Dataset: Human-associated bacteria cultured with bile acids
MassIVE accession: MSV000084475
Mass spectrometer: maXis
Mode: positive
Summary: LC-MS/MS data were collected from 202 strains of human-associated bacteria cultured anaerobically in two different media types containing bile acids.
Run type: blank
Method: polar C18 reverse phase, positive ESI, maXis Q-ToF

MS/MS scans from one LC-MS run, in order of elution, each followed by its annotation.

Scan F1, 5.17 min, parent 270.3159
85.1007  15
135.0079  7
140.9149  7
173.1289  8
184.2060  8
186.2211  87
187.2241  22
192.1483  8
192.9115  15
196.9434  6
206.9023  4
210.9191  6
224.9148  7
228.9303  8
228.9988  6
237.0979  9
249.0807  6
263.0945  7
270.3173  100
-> Ion formula C18H40N+; adduct and structure open.
Peaks: m/z 270.3173 C18H40N+ (precursor); m/z 186.2211 C12H28N+ (loss of C6H12); m/z 184.2060 C12H26N+ (loss of C6H14); m/z 85.1007 C6H13+

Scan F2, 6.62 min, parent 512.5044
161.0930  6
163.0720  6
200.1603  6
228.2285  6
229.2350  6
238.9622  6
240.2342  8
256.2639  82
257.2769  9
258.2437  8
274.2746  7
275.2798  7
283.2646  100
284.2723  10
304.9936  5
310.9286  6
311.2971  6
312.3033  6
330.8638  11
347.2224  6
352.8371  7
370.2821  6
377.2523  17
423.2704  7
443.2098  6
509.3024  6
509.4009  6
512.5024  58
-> Ion formula C32H66NO3+; adduct and structure open.
Peaks: m/z 512.5024 C32H66NO3+ (precursor); m/z 283.2646 C18H35O2+; m/z 274.2746 C16H36NO2+; m/z 258.2437 C15H32NO2+; m/z 256.2639 C16H34NO+

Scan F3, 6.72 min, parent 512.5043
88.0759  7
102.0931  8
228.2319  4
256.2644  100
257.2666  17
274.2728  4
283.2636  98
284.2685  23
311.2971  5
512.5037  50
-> Ion formula C32H66NO3+; adduct and structure open.
Peaks: m/z 512.5037 C32H66NO3+ (precursor); m/z 283.2636 C18H35O2+; m/z 256.2644 C16H34NO+; m/z 88.0759 C4H10NO+

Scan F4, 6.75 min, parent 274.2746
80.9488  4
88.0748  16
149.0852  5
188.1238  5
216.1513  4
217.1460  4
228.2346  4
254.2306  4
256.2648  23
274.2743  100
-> Ion formula C16H36NO2+; adduct and structure open.
Peaks: m/z 274.2743 C16H36NO2+ (precursor); m/z 256.2648 C16H34NO+ (loss of H2O); m/z 88.0748 C4H10NO+
Candidates, with the chance of each: Palmitic acid, CCCCCCCCCCCCCCCC(=O)O as [M+NH4]+ 0.30; Lauryldiethanolamine, CCCCCCCCCCCCN(CCO)CCO as [M+H]+ 0.12; not listed 0.58
